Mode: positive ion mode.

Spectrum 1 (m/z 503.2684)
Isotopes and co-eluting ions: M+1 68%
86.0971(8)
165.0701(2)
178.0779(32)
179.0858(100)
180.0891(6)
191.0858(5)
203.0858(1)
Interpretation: Unknown. Retention 720 s. Collision energy 55.

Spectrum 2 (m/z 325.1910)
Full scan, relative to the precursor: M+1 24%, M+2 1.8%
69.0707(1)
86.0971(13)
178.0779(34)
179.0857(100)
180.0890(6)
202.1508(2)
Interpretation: The ion is C20H25N2O2+. Class: Fluorenes. Retention 725 s. Collision energy 55.

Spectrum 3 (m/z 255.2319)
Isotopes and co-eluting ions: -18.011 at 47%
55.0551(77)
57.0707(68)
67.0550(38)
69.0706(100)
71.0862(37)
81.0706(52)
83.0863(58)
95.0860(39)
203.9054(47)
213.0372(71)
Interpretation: The ion is C16H31O2+. Class: Fatty Acyls. Retention 729 s. Collision energy 55.

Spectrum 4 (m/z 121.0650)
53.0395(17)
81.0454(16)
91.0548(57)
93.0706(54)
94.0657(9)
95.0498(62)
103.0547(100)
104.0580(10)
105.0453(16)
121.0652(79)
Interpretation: The ion is C8H9O+. Possibly formed in the source. Retention 722 s. Collision energy 55.

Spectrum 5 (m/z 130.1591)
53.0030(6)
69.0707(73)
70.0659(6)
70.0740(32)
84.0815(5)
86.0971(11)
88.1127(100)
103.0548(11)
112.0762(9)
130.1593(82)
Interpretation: Fragment formulas: 88.1127 C5H14N+, 86.0971 C5H12N+, 69.0707 C5H9+. The ion is C8H20N+. Class: Organonitrogen compounds. Retention 719 s. Collision energy 55.

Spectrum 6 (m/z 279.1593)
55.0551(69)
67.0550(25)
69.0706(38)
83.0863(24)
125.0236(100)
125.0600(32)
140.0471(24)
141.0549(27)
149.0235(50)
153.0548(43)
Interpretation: Peaks explained: 125.0236 C6H5O3+, 55.0551 C4H7+. The ion is C16H23O4+. Retention 739 s. Collision energy 55.

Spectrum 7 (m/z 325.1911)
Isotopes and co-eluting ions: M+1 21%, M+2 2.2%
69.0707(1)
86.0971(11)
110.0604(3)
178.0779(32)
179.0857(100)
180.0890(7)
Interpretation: The ion is C20H25N2O2+. Class: Fluorenes. Retention 736 s. Collision energy 55.

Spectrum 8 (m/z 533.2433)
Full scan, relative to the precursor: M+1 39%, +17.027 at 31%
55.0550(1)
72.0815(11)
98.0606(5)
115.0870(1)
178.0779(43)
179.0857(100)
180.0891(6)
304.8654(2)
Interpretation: C34H33N2O4+; most likely C34H32N2O4 as [M+H]+. No structure assigned. Retention 736 s. Collision energy 55.
Structure candidates for C34H32N2O4 [M+H]+, most likely first: O=C(NCCCCNC(=O)OCC1c2ccccc2-c2ccccc21)OCC1c2ccccc2-c2ccccc21 (in silico), p=0.23 | none of these, p=0.77

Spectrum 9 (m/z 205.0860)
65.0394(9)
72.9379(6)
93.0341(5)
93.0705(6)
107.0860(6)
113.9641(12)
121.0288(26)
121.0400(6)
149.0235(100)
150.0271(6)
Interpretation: Assigned ions: 149.0235 C8H5O3+, 121.0288 C7H5O2+. The ion is C12H13O3+. Class: Benzene and substituted derivatives. Retention 719 s. Collision energy 55.

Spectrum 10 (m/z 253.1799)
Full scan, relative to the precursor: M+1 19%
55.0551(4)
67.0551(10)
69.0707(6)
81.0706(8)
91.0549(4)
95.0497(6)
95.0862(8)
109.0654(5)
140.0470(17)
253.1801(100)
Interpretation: The ion is C15H25O3+. Retention 721 s. Collision energy 55.

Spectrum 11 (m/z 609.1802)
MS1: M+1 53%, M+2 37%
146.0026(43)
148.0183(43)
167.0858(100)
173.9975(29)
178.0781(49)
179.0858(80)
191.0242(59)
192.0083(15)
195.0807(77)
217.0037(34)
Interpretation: Not annotated. Retention 726 s. Collision energy 55.

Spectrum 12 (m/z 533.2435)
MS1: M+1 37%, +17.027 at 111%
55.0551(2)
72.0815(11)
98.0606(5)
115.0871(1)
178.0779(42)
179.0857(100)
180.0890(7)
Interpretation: C34H33N2O4+; most likely C34H32N2O4 as [M+H]+. No structure assigned. Retention 726 s. Collision energy 55.
Structure candidates for C34H32N2O4 [M+H]+, most likely first: O=C(NCCCCNC(=O)OCC1c2ccccc2-c2ccccc21)OCC1c2ccccc2-c2ccccc21 (in silico), p=0.23 | none of these, p=0.77

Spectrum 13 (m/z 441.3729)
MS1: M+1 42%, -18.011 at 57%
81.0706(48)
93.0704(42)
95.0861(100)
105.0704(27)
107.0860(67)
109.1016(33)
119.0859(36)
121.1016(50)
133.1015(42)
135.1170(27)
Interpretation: The ion is C30H49O2+. Class: Prenol lipids. Retention 723 s. Collision energy 55.
Structure candidates for C30H48O2 [M+H]+, most likely first: allobetulone, CC1(C)CCC23CCC4(C)C(CCC5C6(C)CCC(=O)C(C)(C)C6CCC54C)C2C1OC3, p=0.08 | Betulinaldehyde, C=C(C)C1CCC2(C=O)CCC3(C)C(CCC4C5(C)CCC(O)C(C)(C)C5CCC43C)C12, p=0.04 | CC1(C)CCC23CCC4(C)C(CCC5C6(C)C(=O)CCC(C)(C)C6CCC54C)C2C1OC3, p=0.04 | C=C(C=O)C1CCC2(C)CCC3(C)C(CCC4C5(C)CCC(O)C(C)(C)C5CCC43C)C12, p=0.03 | none of these, p=0.81

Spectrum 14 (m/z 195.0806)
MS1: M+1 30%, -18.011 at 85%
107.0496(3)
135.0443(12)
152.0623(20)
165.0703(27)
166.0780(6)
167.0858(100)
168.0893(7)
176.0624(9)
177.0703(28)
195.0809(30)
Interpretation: The ion is C14H11O+. Retention 724 s. Collision energy 55.

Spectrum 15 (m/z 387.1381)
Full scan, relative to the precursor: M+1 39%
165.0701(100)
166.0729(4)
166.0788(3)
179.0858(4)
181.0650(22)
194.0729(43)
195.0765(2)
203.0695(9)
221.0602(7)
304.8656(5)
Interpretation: Unassigned. Retention 727 s. Collision energy 55.

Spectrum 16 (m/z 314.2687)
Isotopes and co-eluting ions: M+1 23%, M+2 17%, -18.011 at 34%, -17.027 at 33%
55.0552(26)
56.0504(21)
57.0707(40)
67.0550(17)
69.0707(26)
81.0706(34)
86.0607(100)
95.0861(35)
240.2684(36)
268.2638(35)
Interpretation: Fragment formulas: 86.0607 C4H8NO+, 57.0707 C4H9+. The ion is C18H36NO3+. Retention 716 s. Collision energy 55.

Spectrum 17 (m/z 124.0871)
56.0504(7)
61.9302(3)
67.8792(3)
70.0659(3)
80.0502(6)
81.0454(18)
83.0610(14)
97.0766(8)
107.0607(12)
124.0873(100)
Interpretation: The ion is C6H10N3+. Retention 732 s. Collision energy 55.

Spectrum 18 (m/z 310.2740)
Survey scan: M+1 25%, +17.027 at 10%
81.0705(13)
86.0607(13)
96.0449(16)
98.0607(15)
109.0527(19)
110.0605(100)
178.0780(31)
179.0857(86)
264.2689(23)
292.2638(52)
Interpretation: The ion is C19H36NO2+. Retention 739 s. Collision energy 55.

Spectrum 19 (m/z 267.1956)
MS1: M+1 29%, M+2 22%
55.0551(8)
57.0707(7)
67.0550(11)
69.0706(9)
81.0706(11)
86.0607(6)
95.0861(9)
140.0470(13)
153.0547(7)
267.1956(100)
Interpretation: Peaks explained: 153.0547 C8H9O3+, 95.0861 C7H11+, 81.0706 C6H9+, 69.0706 C5H9+, 67.0550 C5H7+, 55.0551 C4H7+. C16H27O3+; most likely C16H26O3 as [M+H]+. No structure assigned. Class: Pyrans. Retention 735 s. Collision energy 55.

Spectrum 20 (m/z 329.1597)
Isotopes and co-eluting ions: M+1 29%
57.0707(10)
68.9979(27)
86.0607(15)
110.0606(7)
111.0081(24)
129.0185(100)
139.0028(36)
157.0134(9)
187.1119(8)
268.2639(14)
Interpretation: Peaks explained: 129.0185 C5H5O4+, 68.9979 C3HO2+. The ion is C16H25O7+. Class: Carboxylic acids and derivatives. Retention 732 s. Collision energy 55.
Structure candidates for C16H26O8 [M+H-H2O]+, most likely first: CCCCCCCCOC(=O)CC(O)(CC(=O)OC(C)=O)C(=O)O, p=0.10 | CCCCOC(=O)CC(O)(CC(=O)OCCCC)C(=O)OC(C)=O, p=0.09 | CCCCOC(=O)CC(O)(CC(=O)OC(C)=O)C(=O)OCCCC, p=0.09 | 3-acetyloxycarbonyl-3-hydroxy-5-octoxy-5-oxopentanoic acid, CCCCCCCCOC(=O)CC(O)(CC(=O)O)C(=O)OC(C)=O, p=0.05 | CCCCC(CC)COC(=O)CC(O)(CC(=O)OC(C)=O)C(=O)O, p=0.05 | none of these, p=0.62

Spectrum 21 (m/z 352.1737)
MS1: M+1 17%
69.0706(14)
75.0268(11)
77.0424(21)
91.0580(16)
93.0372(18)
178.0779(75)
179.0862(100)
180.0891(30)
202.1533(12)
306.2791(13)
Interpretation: Not annotated. Retention 717 s. Collision energy 55.

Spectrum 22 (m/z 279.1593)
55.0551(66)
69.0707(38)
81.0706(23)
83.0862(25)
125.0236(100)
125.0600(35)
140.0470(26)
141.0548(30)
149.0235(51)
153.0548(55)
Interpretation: Assigned ions: 153.0548 C8H9O3+, 125.0236 C6H5O3+, 55.0551 C4H7+. The ion is C16H23O4+. Retention 739 s. Collision energy 55.

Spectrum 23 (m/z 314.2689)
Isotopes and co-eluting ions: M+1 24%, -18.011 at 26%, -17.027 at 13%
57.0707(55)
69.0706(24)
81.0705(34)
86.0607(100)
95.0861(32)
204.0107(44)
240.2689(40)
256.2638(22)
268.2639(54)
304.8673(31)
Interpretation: The ion is C18H36NO3+. Retention 727 s. Collision energy 55.

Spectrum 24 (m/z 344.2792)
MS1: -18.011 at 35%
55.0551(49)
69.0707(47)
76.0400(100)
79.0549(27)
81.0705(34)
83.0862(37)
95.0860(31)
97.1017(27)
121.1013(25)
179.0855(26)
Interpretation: The ion is C19H38NO4+. Class: Carboxylic acids and derivatives. Retention 729 s. Collision energy 55.

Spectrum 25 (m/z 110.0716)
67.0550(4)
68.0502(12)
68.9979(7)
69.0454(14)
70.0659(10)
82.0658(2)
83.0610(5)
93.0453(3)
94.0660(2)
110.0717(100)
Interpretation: Main product ions: 93.0453 C5H5N2+, 83.0610 C4H7N2+, 70.0659 C4H8N+, 69.0454 C3H5N2+, 68.0502 C4H6N+. The ion is C5H8N3+. Retention 733 s. Collision energy 55.

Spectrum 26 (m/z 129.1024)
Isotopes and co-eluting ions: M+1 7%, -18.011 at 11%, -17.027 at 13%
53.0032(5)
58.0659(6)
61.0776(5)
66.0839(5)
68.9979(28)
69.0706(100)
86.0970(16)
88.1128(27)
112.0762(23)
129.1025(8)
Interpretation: The ion is C6H13N2O+. Retention 737 s. Collision energy 55.
Structure candidates for C6H12N2O [M+H]+, most likely first: 5-isocyanatopentan-1-amine, NCCCCCN=C=O, p=0.34 | piperidine-1-carboxamide, NC(=O)N1CCCCC1, p=0.05 | 1,3-diazocan-2-one, O=C1NCCCCCN1, p=0.04 | none of these, p=0.57

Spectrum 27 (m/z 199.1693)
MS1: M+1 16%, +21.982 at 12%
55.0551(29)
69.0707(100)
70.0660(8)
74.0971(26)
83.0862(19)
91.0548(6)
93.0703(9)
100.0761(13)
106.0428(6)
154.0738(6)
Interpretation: Fragments: 69.0707 C5H9+, 55.0551 C4H7+. The ion is C12H23O2+. Retention 742 s. Collision energy 55.
Structure candidates for C12H22O2 [M+H]+, most likely first: Citronellyl acetate, CC(=O)OCCC(C)CCC=C(C)C, p=0.19 | Citronellyloxyacetaldehyde, CC(C)=CCCC(C)CCOCC=O, p=0.10 | 5-Dodecanolide, CCCCCCCC1CCCC(=O)O1, p=0.08 | [(3R)-3,7-dimethyloct-7-enyl] acetate, C=C(C)CCCC(C)CCOC(C)=O, p=0.04 | none of these, p=0.59

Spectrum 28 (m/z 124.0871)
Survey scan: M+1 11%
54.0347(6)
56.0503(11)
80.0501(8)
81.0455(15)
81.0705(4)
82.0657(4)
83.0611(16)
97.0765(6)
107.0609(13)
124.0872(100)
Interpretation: The ion is C6H10N3+. Retention 722 s. Collision energy 55.

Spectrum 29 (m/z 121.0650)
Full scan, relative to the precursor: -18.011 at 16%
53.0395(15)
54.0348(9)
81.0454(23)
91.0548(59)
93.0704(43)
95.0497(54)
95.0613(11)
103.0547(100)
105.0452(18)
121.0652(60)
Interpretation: The ion is C8H9O+. Possibly formed in the source. Retention 735 s. Collision energy 55.

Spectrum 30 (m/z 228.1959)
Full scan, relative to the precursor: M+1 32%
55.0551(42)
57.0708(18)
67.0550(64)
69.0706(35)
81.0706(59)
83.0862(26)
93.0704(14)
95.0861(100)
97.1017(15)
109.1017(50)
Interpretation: The ion is C13H26NO2+. Retention 740 s. Collision energy 55.

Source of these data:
Organism: Bacteroides fragilis
Acquired on: Thermo Q-Exactive HF
Time: 24 h
Method: Fmoc-derivatization-LC-HRMS
Strain: ATCC 25285
Material: microbial cells
Treatment: 13C-labelled inulin tracer
Title: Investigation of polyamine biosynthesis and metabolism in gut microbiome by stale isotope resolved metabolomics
